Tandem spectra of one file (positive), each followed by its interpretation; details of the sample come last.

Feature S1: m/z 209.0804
55.0179,0.089 <C3H3O+ (C8H10O3 lost)>
59.0493,0.130 <C3H7O+ (C8H6O3 lost)>
65.0384,0.079 <C5H5+ (C6H8O4 lost)>
83.0488,0.101 <C5H7O+ (C6H6O3 lost)>
84.9597,0.157
85.0280,0.080 <C4H5O2+ (C7H8O2 lost)>
91.0541,0.170 <C7H7+ (C4H6O4 lost)>
93.0334,0.223 <C6H5O+ (C5H8O3 lost)>
93.0698,0.216 <C7H9+ (C4H4O4 lost)>
95.0490,0.103 <C6H7O+ (C5H6O3 lost)>
97.0647,0.121 <C6H9O+ (C5H4O3 lost)>
103.0539,0.206 <C8H7+ (C3H6O4 lost)>
106.0412,0.476 <C7H6O+•>
107.0488,0.099 <C7H7O+ (C4H6O3 lost)>
107.0853,0.136 <C8H11+ (C3H2O4 lost)>
113.0593,0.080 <C6H9O2+ (C5H4O2 lost)>
120.0806,0.453
121.0647,0.741 <C8H9O+ (C3H4O3 lost)>
125.0596,0.168 <C7H9O2+ (C4H4O2 lost)>
131.0490,0.330 <C9H7O+ (C2H6O3 lost)>
133.1011,0.112
145.0282,0.081 <C9H5O2+ (C2H8O2 lost)>
149.0234,0.133 <C8H5O3+ (C3H8O lost)>
149.0595,1.000 <C9H9O2+ (C2H4O2 lost)>
153.0544,0.099 <C8H9O3+ (C3H4O lost)>
153.0908,0.251 <C9H13O2+ (C2O2 lost)>
163.0383,0.081 <C9H7O3+ (C2H6O lost)>
163.0752,0.152 <C10H11O2+ (CH2O2 lost)>
166.0858,0.084
167.0701,0.248 <C9H11O3+ (C2H2O lost)>
177.0543,0.625 <C10H9O3+ (CH4O lost)>
181.0497,0.121 <C9H9O4+ (C2H4 lost)>
181.0854,0.167 <C10H13O3+ (CO lost)>
191.0699,0.326 <C11H11O3+ (H2O lost)>
191.1430,0.093
209.0794,0.409 <C11H13O4+ precursor>
The ion is best explained as C11H13O4+. Elutes at 514 s.

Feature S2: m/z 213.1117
77.0384,0.077 <C6H5+ (C5H12O4 lost)>
79.0541,0.034
81.0333,0.099 <C5H5O+ (C6H12O3 lost)>
81.0696,0.037
84.9595,0.027
91.0541,0.026
95.0490,0.484 <C6H7O+ (C5H10O3 lost)>
95.0854,0.033
97.0644,0.028
99.0439,0.033
107.0490,0.471 <C7H7O+ (C4H10O3 lost)>
109.0285,0.138 <C6H5O2+ (C5H12O2 lost)>
121.1008,0.035
123.0439,0.463 <C7H7O2+ (C4H10O2 lost)>
125.0596,0.073 <C7H9O2+ (C4H8O2 lost)>
127.0387,0.102 <C6H7O3+ (C5H10O lost)>
133.0652,0.028
135.0440,0.030
135.0802,0.162 <C9H11O+ (C2H6O3 lost)>
135.1168,0.037
138.0258,0.025
139.0388,0.074 <C7H7O3+ (C4H10O lost)>
140.0465,0.083
141.0545,0.319 <C7H9O3+ (C4H8O lost)>
151.0387,0.076 <C8H7O3+ (C3H10O lost)>
153.0543,0.136 <C8H9O3+ (C3H8O lost)>
155.0697,0.091 <C8H11O3+ (C3H6O lost)>
163.0387,0.076
163.0750,0.336 <C10H11O2+ (CH6O2 lost)>
167.0701,1.000 <C9H11O3+ (C2H6O lost)>
168.0742,0.030
169.0496,0.030
171.0649,0.108 <C8H11O4+ (C3H6 lost)>
195.0644,0.072
195.1016,0.245 <C11H15O3+ (H2O lost)>
213.1125,0.024 <C11H17O4+ precursor>
The ion is C11H17O4+. Elutes at 519 s.

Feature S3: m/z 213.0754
77.0386,0.095 <C6H5+ (C4H8O5 lost)>
79.0540,0.086 <C6H7+ (C4H6O5 lost)>
81.0333,0.086 <C5H5O+ (C5H8O4 lost)>
81.0699,0.028
95.0491,0.922 <C6H7O+ (C4H6O4 lost)>
95.0855,0.052 <C7H11+ (C3H2O5 lost)>
96.0524,0.049
97.0648,0.057 <C6H9O+ (C4H4O4 lost)>
105.0699,0.100 <C8H9+ (C2H4O5 lost)>
107.0491,0.418 <C7H7O+ (C3H6O4 lost)>
107.0853,0.053 <C8H11+ (C2H2O5 lost)>
109.0283,0.208 <C6H5O2+ (C4H8O3 lost)>
123.0439,0.899 <C7H7O2+ (C3H6O3 lost)>
125.0595,0.089 <C7H9O2+ (C3H4O3 lost)>
127.0388,0.156 <C6H7O3+ (C4H6O2 lost)>
129.0201,0.031
133.0648,0.168 <C9H9O+ (CH4O4 lost)>
135.0442,0.065 <C8H7O2+ (C2H6O3 lost)>
135.0804,0.164 <C9H11O+ (CH2O4 lost)>
135.1166,0.025
138.0258,0.028
140.0467,0.026
141.0545,0.655 <C7H9O3+ (C3H4O2 lost)>
149.0593,0.048 <C9H9O2+ (CH2O2 + H2O lost)>
151.0389,0.027
151.0755,0.027
153.0546,0.236 <C8H9O3+ (C2H4O2 lost)>
155.0704,0.070 <C8H11O3+ (C2H2O2 lost)>
163.0753,0.274
167.0701,1.000 <C9H11O3+ (CH2O2 lost)>
168.0737,0.072
171.0649,0.214 <C8H11O4+ (C2H2O lost)>
179.0706,0.049
195.0649,0.118 <C10H11O4+ (H2O lost)>
195.1014,0.164
213.0751,0.072 <C10H13O5+ precursor>
The ion is C10H13O5+. Elutes at 511 s.

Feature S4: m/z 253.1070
91.0543,0.061 <C7H7+ (C6H10O5 lost)>
101.0596,1.000 <C5H9O2+ (C8H8O3 lost)>
107.0490,0.059 <C7H7O+ (C6H10O4 lost)>
108.8553,0.062
113.8625,0.065
115.0543,0.079 <C9H7+ (C4H10O5 lost)>
117.0699,0.297 <C9H9+ (C4H8O5 lost)>
119.0490,0.071 <C8H7O+ (C5H10O4 lost)>
119.0857,0.058 <C9H11+ (C4H6O5 lost)>
133.0649,0.092 <C9H9O+ (C4H8O4 lost)>
133.1009,0.078 <C10H13+ (C3H4O5 lost)>
145.0645,0.843 <C10H9O+ (C3H8O4 lost)>
146.0676,0.070
147.0442,0.519 <C9H7O2+ (C4H10O3 lost)>
147.0805,0.070 <C10H11O+ (C3H6O4 lost)>
161.0595,0.467 <C10H9O2+ (C3H8O3 lost)>
163.0758,0.068 <C10H11O2+ (C3H6O3 lost)>
173.0597,0.446 <C11H9O2+ (C2H8O3 lost)>
175.0754,0.361 <C11H11O2+ (C2H6O3 lost)>
179.0697,0.895 <C10H11O3+ (C3H6O2 lost)>
187.0758,0.309 <C12H11O2+ (CH6O3 lost)>
189.0914,0.084 <C12H13O2+ (CH2O2 + H2O lost)>
190.0615,0.106 <C11H10O3+•>
203.0708,0.107 <C12H11O3+ (CH6O2 lost)>
205.0858,0.589 <C12H13O3+ (CH4O2 lost)>
207.0654,0.259 <C11H11O4+ (C2H6O lost)>
207.1018,0.096 <C12H15O3+ (CH2O2 lost)>
217.0868,0.078
223.0956,0.114 <C12H15O4+ (CH2O lost)>
235.0605,0.102
235.0959,0.556 <C13H15O4+ (H2O lost)>
Likely formula C13H16O5 ([M+H]+, ion C13H17O5+). Elutes at 512 s.

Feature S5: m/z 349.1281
65.0386,0.060 <C5H5+>
69.8788,0.032
75.0257,0.051
77.0228,0.062 <C2H5O3+>
81.0697,0.041 <C6H9+>
85.0281,0.081 <C4H5O2+>
93.0334,0.138 <C6H5O+>
93.0698,0.077 <C7H9+>
97.0283,0.140 <C5H5O2+>
107.0853,0.042 <C8H11+>
111.0438,0.134 <C6H7O2+>
121.0644,0.050 <C8H9O+>
123.0437,0.040 <C7H7O2+>
125.0596,0.695 <C7H9O2+>
135.1171,0.242 <C10H15+>
137.0596,0.298 <C8H9O2+>
149.0591,0.057 <C9H9O2+>
151.0385,0.072 <C8H7O3+ (C10H14O4 lost)>
151.0765,0.034
153.0181,0.037
153.0543,1.000 <C8H9O3+ (C10H12O4 lost)>
153.1274,0.343 <C10H17O+ (C8H4O6 lost)>
154.0583,0.064
167.0708,0.048 <C9H11O3+ (C9H10O4 lost)>
177.0543,0.164 <C10H9O3+ (C8H12O4 lost)>
181.0495,0.055 <C9H9O4+ (C9H12O3 lost)>
191.1704,0.033
193.0066,0.033
212.0783,0.045
305.1293,0.053
313.0679,0.044
Ion formula probably C18H21O7+. Elutes at 520 s.

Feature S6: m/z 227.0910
73.0282,0.047 <C3H5O2+ (C8H10O3 lost)>
79.0540,0.035
81.0335,0.170 <C5H5O+ (C6H10O4 lost)>
81.0697,0.030
93.0696,0.037
95.0491,0.359 <C6H7O+ (C5H8O4 lost)>
106.0650,0.070
107.0489,0.043 <C7H7O+ (C4H8O4 lost)>
109.0284,0.295 <C6H5O2+ (C5H10O3 lost)>
109.1012,0.035
121.0648,0.136 <C8H9O+ (C3H6O4 lost)>
123.0439,0.336 <C7H7O2+ (C4H8O3 lost)>
131.0491,0.035
133.0646,0.040 <C9H9O+ (C2H6O4 lost)>
133.1011,0.029
137.0596,0.058 <C8H9O2+ (C3H6O3 lost)>
140.0466,0.214 <C7H8O3+•>
141.0545,0.215 <C7H9O3+ (C4H6O2 lost)>
149.0596,0.128 <C9H9O2+ (C2H6O3 lost)>
153.0541,0.076 <C8H9O3+ (C3H6O2 lost)>
155.0701,0.508 <C8H11O3+ (C3H4O2 lost)>
156.0740,0.030
161.0595,0.084 <C10H9O2+ (CH6O3 lost)>
167.0336,0.029
167.0701,1.000 <C9H11O3+ (C2H4O2 lost)>
168.0738,0.078
170.0570,0.101 <C8H10O4+•>
177.0545,0.211 <C10H9O3+ (CH6O2 lost)>
181.0493,0.316 <C9H9O4+ (C2H6O lost)>
181.0857,0.047 <C10H13O3+ (CH2O2 lost)>
183.0647,0.029
191.0708,0.032
195.0648,0.086 <C10H11O4+ (CH4O lost)>
209.0453,0.031
209.0807,0.171 <C11H13O4+ (H2O lost)>
227.0912,0.059 <C11H15O5+ precursor>
Likely formula C11H14O5 ([M+H]+, ion C11H15O5+). Likely class: Organooxygen compounds. Elutes at 514 s.
Structure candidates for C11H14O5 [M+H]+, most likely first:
- COc1cc(C(=O)CCO)cc(OC)c1O 15%
- none of these 85%

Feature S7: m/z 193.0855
79.0542,0.013
103.0541,0.013
105.0697,0.400 <C8H9+ (C3H4O3 lost)>
106.0731,0.021
115.0540,0.109 <C9H7+ (C2H6O3 lost)>
125.0596,0.018
133.0646,0.838 <C9H9O+ (C2H4O2 lost)>
134.0678,0.045
143.0601,0.031
153.0545,0.033
161.0594,1.000 <C10H9O2+ (CH4O lost)>
162.0627,0.072
193.0855,0.117 <C11H13O3+ precursor>
The ion is C11H13O3+. Likely class: Phenols. Elutes at 517 s.

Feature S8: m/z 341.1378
137.0594,1.000 <C8H9O2+>
144.0808,0.090
147.0430,0.072 <C9H7O2+ (C11H14O3 lost)>
153.0184,0.329 <C7H5O4+ (C13H16O lost)>
161.0596,0.220 <C10H9O2+ (C10H12O3 lost)>
175.0756,0.081 <C11H11O2+ (C9H10O3 lost)>
181.0494,0.079 <C9H9O4+ (C11H12O lost)>
187.0755,0.227 <C12H11O2+ (C8H10O3 lost)>
235.1110,0.057 <C17H15O+ (C3H6O4 lost)>
251.1073,0.060 <C17H15O2+ (C3H6O3 lost)>
278.0932,0.088
279.1009,0.194 <C18H15O3+ (C2H6O2 lost)>
297.1133,0.075
309.1115,0.134 <C19H17O4+ (CH4O lost)>
The ion is C20H21O5+. Elutes at 517 s.

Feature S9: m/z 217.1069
55.0543,0.029
67.0538,0.012
69.0698,0.108 <C5H9+ (C5H8O5 lost)>
80.0778,0.011
81.0697,0.011
83.0489,0.223 <C5H7O+ (C5H10O4 lost)>
83.0850,0.048 <C6H11+ (C4H6O5 lost)>
85.0283,0.096 <C4H5O2+ (C6H12O3 lost)>
85.0644,0.012
87.0436,0.011
89.0592,0.028
93.0693,0.017
97.0280,0.027
97.0649,0.013
101.0595,0.099 <C5H9O2+ (C5H8O3 lost)>
111.0438,0.558 <C6H7O2+ (C4H10O3 lost)>
111.1163,0.076 <C8H15+ (C2H2O5 lost)>
115.0385,0.012
119.0850,0.014
129.0544,0.027
129.0695,0.028
137.0953,0.013
154.8516,0.011
155.0700,1.000 <C8H11O3+ (C2H6O2 lost)>
156.0571,0.014
156.0730,0.056
173.0806,0.951 <C8H13O4+ (C2H4O lost)>
174.0833,0.030
181.1204,0.014
189.0902,0.017
199.0963,0.108 <C10H15O4+ (H2O lost)>
217.1060,0.620 <C10H17O5+ precursor>
The ion is C10H17O5+. Elutes at 512 s.

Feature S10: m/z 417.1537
54.0763,0.014
66.9892,0.016
69.0333,0.076 <C4H5O+>
107.0491,0.031
113.0239,0.020
127.0393,0.023
139.0392,0.029
145.0646,0.074 <C10H9O+>
149.0450,0.020
151.0388,0.030
151.0752,0.133 <C9H11O2+>
153.0188,0.024
161.0595,0.026
167.0701,0.557 <C9H11O3+>
168.0738,0.021
173.0959,0.075 <C12H13O+>
175.0754,0.068 <C11H11O2+>
181.0495,0.109 <C9H9O4+>
181.0849,0.042 <C10H13O3+>
191.0694,0.024
192.0753,0.025
201.0910,0.173 <C13H13O2+>
205.0862,0.033
207.1022,0.027
217.0858,0.151 <C13H13O3+>
219.1012,0.294 <C13H15O3+ (C9H10O5 lost)>
221.1173,0.084 <C13H17O3+ (C9H8O5 lost)>
233.0808,0.036
233.1167,0.312 <C14H17O3+ (C8H8O5 lost)>
251.1280,0.114 <C14H19O4+ (C8H6O4 lost)>
316.1297,1.000 <C18H20O5+•>
317.1339,0.106
328.1316,0.023
345.1321,0.028
Ion formula probably C22H25O8+. Elutes at 517 s.

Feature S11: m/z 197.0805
73.0285,0.036
77.0386,0.016
79.0541,0.058 <C6H7+ (C4H6O4 lost)>
81.0699,0.083 <C6H9+ (C4H4O4 lost)>
91.0541,0.123 <C7H7+ (C3H6O4 lost)>
95.0491,0.041 <C6H7O+ (C4H6O3 lost)>
95.0853,0.066 <C7H11+ (C3H2O4 lost)>
105.0332,0.047 <C7H5O+ (C3H8O3 lost)>
105.0698,0.171 <C8H9+ (C2H4O4 lost)>
107.0489,0.034
107.0854,0.053 <C8H11+ (C2H2O4 lost)>
109.0647,0.375 <C7H9O+ (C3H4O3 lost)>
110.0680,0.022
113.9635,0.032
119.0489,0.060 <C8H7O+ (C2H6O3 lost)>
121.1011,0.019
123.0803,0.035
125.0595,0.068 <C7H9O2+ (C3H4O2 lost)>
133.0284,0.167 <C8H5O2+ (C2H8O2 lost)>
133.0646,0.182 <C9H9O+ (CH2O2 + H2O lost)>
133.1011,0.022
135.0446,0.036
137.0596,1.000 <C8H9O2+ (C2H4O2 lost)>
138.0630,0.068
147.0440,0.029
150.0635,0.023
151.0388,0.264 <C8H7O3+ (C2H6O lost)>
151.0750,0.054 <C9H11O2+ (CH2O2 lost)>
164.0423,0.021
165.0545,0.228 <C9H9O3+ (CH4O lost)>
166.0580,0.019
178.0580,0.057
179.0703,0.138 <C10H11O3+ (H2O lost)>
179.1065,0.025
182.0562,0.040
197.0807,0.128 <C10H13O4+ precursor>
The ion is C10H13O4+. Elutes at 515 s.

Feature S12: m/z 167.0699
59.0492,0.009
73.0646,0.084
77.0381,0.037 <C6H5+ (C3H6O3 lost)>
78.0465,0.009
79.0541,0.183 <C6H7+ (C3H4O3 lost)>
80.0572,0.008
84.9596,0.166
91.0541,0.011
93.0697,0.015 <C7H9+ (C2H2O3 lost)>
95.0490,0.013 <C6H7O+ (C3H4O2 lost)>
97.0282,0.010
105.0330,0.009
107.0489,0.299 <C7H7O+ (C2H4O2 lost)>
107.0850,0.012
108.0521,0.010
109.0646,0.014 <C7H9O+ (C2H2O2 lost)>
111.0202,0.039
121.0646,0.145 <C8H9O+ (CH2O2 lost)>
121.1009,0.031
122.0683,0.011
123.0435,0.050 <C7H7O2+ (C2H4O lost)>
124.0518,0.011
124.9558,0.014
125.0593,0.031 <C7H9O2+ (C2H2O lost)>
126.9717,0.008
135.0438,0.278 <C8H7O2+ (CH4O lost)>
136.0473,0.024
137.0597,0.048 <C8H9O2+ (CH2O lost)>
139.0759,0.012
142.9675,0.007
149.0232,0.032
149.0592,0.128 <C9H9O2+ (H2O lost)>
149.0961,0.010
149.1330,0.009
152.0463,0.013
167.0700,1.000 <C9H11O3+ precursor>
The ion is C9H11O3+. Possibly an in-source product of S10. Elutes at 520 s.

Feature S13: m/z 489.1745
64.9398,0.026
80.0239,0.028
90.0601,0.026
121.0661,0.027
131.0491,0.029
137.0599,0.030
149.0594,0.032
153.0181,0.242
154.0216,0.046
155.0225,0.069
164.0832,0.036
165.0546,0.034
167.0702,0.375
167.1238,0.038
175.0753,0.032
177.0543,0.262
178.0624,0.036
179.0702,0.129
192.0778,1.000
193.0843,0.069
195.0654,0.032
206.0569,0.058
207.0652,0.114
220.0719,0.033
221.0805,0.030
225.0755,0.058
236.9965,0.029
Unassigned. Elutes at 518 s.

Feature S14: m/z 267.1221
98.9841,0.015
129.0697,0.043 <C10H9+ (C4H10O5 lost)>
131.0853,0.094 <C10H11+ (C4H8O5 lost)>
133.0644,0.015
141.0694,0.015
143.0856,0.023
144.0569,0.013
145.0643,0.023
153.0696,0.010
157.0647,0.040 <C11H9O+ (C3H10O4 lost)>
159.0802,0.228 <C11H11O+ (C3H8O4 lost)>
160.0836,0.013
161.0958,0.058 <C11H13O+ (C3H6O4 lost)>
171.0802,0.038
173.0600,0.019
175.0752,0.015
177.0544,0.048 <C10H9O3+ (C4H10O2 lost)>
178.0593,0.013
187.0751,0.184 <C12H11O2+ (C2H8O3 lost)>
188.0797,0.016
189.0907,0.104 <C12H13O2+ (C2H6O3 lost)>
199.0749,0.026
203.0695,0.010
204.0778,0.095
205.0850,0.018
206.0930,0.013
216.0779,0.032
217.0852,0.012
219.1013,0.060 <C13H15O3+ (CH4O2 lost)>
221.0807,0.011
221.1167,0.048 <C13H17O3+ (CH2O2 lost)>
231.1011,0.086 <C14H15O3+ (2 H2O lost)>
249.1116,1.000 <C14H17O4+ (H2O lost)>
250.1152,0.071
Likely formula C14H18O5 ([M+H]+, ion C14H19O5+). Elutes at 518 s.

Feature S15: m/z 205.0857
50.9900,0.019
57.0700,0.051 <C4H9+ (C8H4O3 lost)>
70.9569,0.019
80.0898,0.027
81.0333,0.040 <C5H5O+ (C7H8O2 lost)>
87.0439,0.056 <C4H7O2+ (C8H6O lost)>
93.0698,0.038
102.8750,0.026
105.0695,0.032
109.0644,0.024
109.1008,0.027
117.0691,0.041 <C9H9+ (C3H4O3 lost)>
121.0648,0.194 <C8H9O+ (C4H4O2 lost)>
133.1013,0.029
137.0588,0.027
145.0645,0.224 <C10H9O+ (C2H4O2 lost)>
145.1013,0.033
145.9297,0.047
147.0808,0.027
149.0231,1.000 <C8H5O3+ (C4H8 lost)>
159.1171,0.023
173.0585,0.034
175.0751,0.030
187.0753,0.093 <C12H11O2+ (H2O lost)>
205.0861,0.156 <C12H13O3+ precursor>
The ion is C12H13O3+. Elutes at 513 s.

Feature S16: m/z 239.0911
59.0493,0.268 <C3H7O+ (C9H8O4 lost)>
79.0540,0.044 <C6H7+ (C6H8O5 lost)>
85.0283,0.090 <C4H5O2+ (C8H10O3 lost)>
89.0595,0.045 <C4H9O2+ (C8H6O3 lost)>
91.0539,0.145 <C7H7+ (C5H8O5 lost)>
95.0491,0.062 <C6H7O+ (C6H8O4 lost)>
105.0333,1.000 <C7H5O+ (C5H10O4 lost)>
105.0696,0.060 <C8H9+ (C4H6O5 lost)>
121.0645,0.064 <C8H9O+ (C4H6O4 lost)>
123.0431,0.051 <C7H7O2+ (C5H8O3 lost)>
123.0799,0.049 <C8H11O+ (C4H4O4 lost)>
125.0597,0.065 <C7H9O2+ (C5H6O3 lost)>
133.0648,0.087 <C9H9O+ (C3H6O4 lost)>
137.0599,0.210 <C8H9O2+ (C4H6O3 lost)>
140.0466,0.142 <C7H8O3+•>
149.0596,0.077 <C9H9O2+ (C3H6O3 lost)>
151.0388,0.047 <C8H7O3+ (C4H8O2 lost)>
151.0751,0.536 <C9H11O2+ (C3H4O3 lost)>
152.0466,0.228 <C8H8O3+•>
153.0549,0.063 <C8H9O3+ (C4H6O2 lost)>
161.0591,0.155 <C10H9O2+ (C2H6O3 lost)>
163.0752,0.752 <C10H11O2+ (C2H4O3 lost)>
164.0789,0.047
165.0550,0.072 <C9H9O3+ (C3H6O2 lost)>
167.0707,0.055 <C9H11O3+ (C3H4O2 lost)>
179.0700,0.079 <C10H11O3+ (C2H4O2 lost)>
182.0571,0.077
189.0552,0.049 <C11H9O3+ (CH6O2 lost)>
190.0950,0.045
193.0496,0.168 <C10H9O4+ (C2H6O lost)>
193.0863,0.076 <C11H13O3+ (CH2O2 lost)>
207.0298,0.077
209.0801,0.058 <C11H13O4+ (CH2O lost)>
220.1052,0.042
221.0815,0.079 <C12H13O4+ (H2O lost)>
239.0906,0.140 <C12H15O5+ precursor>
Likely formula C12H14O5 ([M+H]+, ion C12H15O5+). Elutes at 521 s.

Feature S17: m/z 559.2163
79.0540,0.041 <C6H7+>
91.0540,0.040 <C7H7+>
107.0488,0.089 <C7H7O+>
107.0857,0.035
109.0646,0.123 <C7H9O+>
119.0490,0.043 <C8H7O+>
133.0284,0.108 <C8H5O2+>
135.0443,0.197 <C8H7O2+>
137.0595,1.000 <C8H9O2+>
147.0434,0.033
149.0599,0.120 <C9H9O2+>
153.0182,0.168 <C7H5O4+>
155.0704,0.030
161.0597,0.029
163.0391,0.030
165.0544,0.577 <C9H9O3+>
167.0699,0.435 <C9H11O3+>
179.0717,0.038
181.0495,0.293 <C9H9O4+>
183.0644,0.030
191.0698,0.030
191.1429,0.035
194.0873,0.025
197.0805,0.688 <C10H13O4+>
233.1940,0.025
238.0379,0.027
301.1068,0.114 <C17H17O5+>
319.1177,0.085 <C17H19O6+>
331.0808,0.041 <C17H15O7+>
331.1176,0.096 <C18H19O6+>
The ion is C29H35O11+. Elutes at 517 s.

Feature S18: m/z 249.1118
118.0775,0.055 <C9H10+•>
128.0619,0.020
129.0698,0.096 <C10H9+ (C4H8O4 lost)>
131.0854,0.158 <C10H11+ (C4H6O4 lost)>
133.0646,0.029 <C9H9O+ (C5H8O3 lost)>
133.1009,0.022 <C10H13+ (C4H4O4 lost)>
141.0695,0.033 <C11H9+ (C3H8O4 lost)>
143.0853,0.041 <C11H11+ (C3H6O4 lost)>
144.0569,0.034
145.0648,0.042 <C10H9O+ (C4H8O3 lost)>
146.0728,0.017
147.0434,0.021 <C9H7O2+ (C5H10O2 lost)>
157.0648,0.063 <C11H9O+ (C3H8O3 lost)>
159.0803,0.373 <C11H11O+ (C3H6O3 lost)>
161.0959,0.336 <C11H13O+ (C3H4O3 lost)>
162.0992,0.021
170.0717,0.012
171.0800,0.060 <C12H11O+ (C2H6O3 lost)>
173.0596,0.023 <C11H9O2+ (C3H8O2 lost)>
175.0751,0.019 <C11H11O2+ (C3H6O2 lost)>
176.1187,0.018
187.0752,0.254 <C12H11O2+ (C2H6O2 lost)>
188.0796,0.025
189.0909,0.166 <C12H13O2+ (C2H4O2 lost)>
199.0748,0.057 <C13H11O2+ (CH6O2 lost)>
204.0781,0.167 <C12H12O3+•>
205.0835,0.030
206.0930,0.026
216.0777,0.043 <C13H12O3+•>
217.0852,0.012
219.1017,0.037 <C13H15O3+ (CH2O lost)>
221.0807,0.021 <C12H13O4+ (C2H4 lost)>
221.1165,0.058 <C13H17O3+ (CO lost)>
231.1012,0.141 <C14H15O3+ (H2O lost)>
234.0891,0.018
249.1118,1.000 <C14H17O4+ precursor>
The ion is C14H17O4+. Elutes at 513 s.

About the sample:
Listed for the study as a whole: Bacteria, Fungi
Acquired on: Q Exactive Plus
Method: reverse phase LC-MS/MS, Q Exactive Plus
Material: wood shavings extract
Data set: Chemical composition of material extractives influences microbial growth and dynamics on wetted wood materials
Keywords: metabolomics, built environment, wood
